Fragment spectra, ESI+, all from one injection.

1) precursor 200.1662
(79.054,20) [C6H7+]
(81.070,100) [C6H9+]
(82.075,6)
(85.064,8) [C5H9O+]
(86.059,6) [C4H8NO+]
(91.054,14) [C7H7+]
(93.070,12) [C7H9+]
(95.086,100) [C7H11+]
(105.044,8)
(147.114,7)
(156.139,8) [C9H18NO+ (loss of C2H4O)]
(165.127,8) [C11H17O+ (loss of H2O + NH3)]
(183.142,12)
(200.165,15) [C11H22NO2+ (precursor)]
Result: Tentative composition C11H22NO2+. Confidence 0.82. RT = 2.7 min

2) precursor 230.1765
(79.054,16) [C6H7+]
(81.070,19) [C6H9+]
(83.086,54) [C6H11+]
(93.071,17) [C7H9+]
(97.065,13) [C6H9O+]
(100.076,13) [C5H10NO+]
(107.086,15) [C8H11+]
(111.079,11) [C7H11O+]
(149.134,35) [C11H17+ (loss of CH7NO3)]
(166.160,30) [C11H20N+ (loss of CH2O2 + H2O)]
(167.142,10) [C11H19O+ (loss of CH5NO2)]
(184.170,13) [C11H22NO+ (loss of CH2O2)]
(194.155,20) [C12H20NO+ (loss of 2 H2O)]
(212.167,100) [C12H22NO2+ (loss of H2O)]
Result: Likely formula C12H23NO3 ([M+H]+, ion C12H24NO3+). Class: Fatty Acyls. Confidence 0.95. RT = 2.8 min.
Chance of each structure for C12H23NO3 [M+H]+: 12-amino-12-oxododecanoic acid, NC(=O)CCCCCCCCCCC(=O)O (in silico), p=21% | not listed, p=79%

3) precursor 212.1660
(79.053,28) [C6H7+]
(81.070,96) [C6H9+]
(83.086,39) [C6H11+]
(86.058,13)
(91.056,22) [C7H7+]
(93.070,44) [C7H9+]
(95.086,30) [C7H11+]
(111.081,18) [C7H11O+]
(121.102,19) [C9H13+ (loss of C3H9NO2)]
(149.134,42) [C11H17+ (loss of CH5NO2)]
(166.158,46) [C11H20N+ (loss of CH2O2)]
(184.170,21) [C11H22NO+ (loss of CO)]
(194.155,21) [C12H20NO+ (loss of H2O)]
(212.165,100) [C12H22NO2+ (precursor)]
Result: Composition C12H22NO2+; not identified further. Confidence 1.00. RT = 2.7 min

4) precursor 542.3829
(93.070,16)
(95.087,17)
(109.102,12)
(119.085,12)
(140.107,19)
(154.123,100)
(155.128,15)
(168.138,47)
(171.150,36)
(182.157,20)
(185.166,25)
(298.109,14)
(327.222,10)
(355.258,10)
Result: Unknown. RT = 2.8 min

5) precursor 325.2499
(79.053,12) [C6H7+]
(81.070,57) [C6H9+]
(84.082,13) [C5H10N+]
(91.055,32) [C7H7+]
(93.071,24) [C7H9+]
(95.086,23) [C7H11+]
(105.069,12) [C8H9+]
(109.102,24) [C8H13+]
(121.100,12) [C9H13+]
(123.116,19) [C9H15+]
(145.100,11) [C11H13+]
(154.123,100) [C9H16NO+]
(171.150,29) [C9H19N2O+]
(250.178,12) [C15H24NO2+ (loss of C3H9NO)]
Result: Tentative composition C18H33N2O3+. Confidence 0.77. RT = 2.8 min

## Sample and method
Organism: Mus musculus
Mass spectrometer: maXis
Material: footpad tissue
Data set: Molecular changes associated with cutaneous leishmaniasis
